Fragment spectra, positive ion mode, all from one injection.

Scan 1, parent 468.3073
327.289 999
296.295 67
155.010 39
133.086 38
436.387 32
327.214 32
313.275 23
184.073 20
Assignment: LPE 17:0, C22H46NO7P, [M+H]+; lysophosphatidylethanolamine by its class-specific fragments. Branching and the place of the chain on the backbone are not determined. It comes off at 1322 s.
Peak assignments: m/z 296.295 C19H38NO+; m/z 327.289 C20H39O3+

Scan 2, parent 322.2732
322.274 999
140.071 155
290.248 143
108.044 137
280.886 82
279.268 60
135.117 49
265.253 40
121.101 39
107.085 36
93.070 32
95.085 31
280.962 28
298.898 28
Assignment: Likely formula C20H35NO2 ([M+H]+, ion C20H36NO2+). Estimated probability 0.93. It comes off at 1325 s.
Structure candidates for C20H35NO2 [M+H]+, most likely first: methyl 3-tetradecyl-1H-pyrrole-2-carboxylate, CCCCCCCCCCCCCCc1cc[nH]c1C(=O)OC 16%; methyl 4-tetradecyl-1H-pyrrole-2-carboxylate, CCCCCCCCCCCCCCc1c[nH]c(C(=O)OC)c1 5%; not listed 79%
Peak assignments: m/z 93.070 C7H9+; m/z 95.085 C7H11+; m/z 107.085 C8H11+; m/z 108.044 C6H6NO+; m/z 121.101 C9H13+; m/z 135.117 C10H15+; m/z 140.071 C7H10NO2+; m/z 265.253 C18H33O+; m/z 279.268 C19H35O+; m/z 290.248 C19H32NO+; m/z 322.274 C20H36NO2+ precursor

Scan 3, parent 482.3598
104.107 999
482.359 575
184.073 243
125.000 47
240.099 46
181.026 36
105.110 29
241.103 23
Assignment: C24H52NO6P, seen as [M+H]+: LPC O-16:0. Compound class: ether lysophosphatidylcholine. It comes off at 1346 s.
Peak assignments: m/z 104.107 C5H14NO+; m/z 125.000 C2H6O4P+; m/z 181.026 C5H10O5P+; m/z 184.073 C5H15NO4P+; m/z 240.099 C8H19NO5P+; m/z 482.359 C24H53NO6P+ precursor

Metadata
Sample origin: Papio anubis
Mass spectrometer: LTQ Orbitrap Velos (Thermo Scientific)
Material: fetal cardiac tissue
Title: MetaboLights MTBLS426 - GNPS Sexual dimorphism in the fetal cardiac response to maternal nutrient restriction.
Tags: Papio anubis
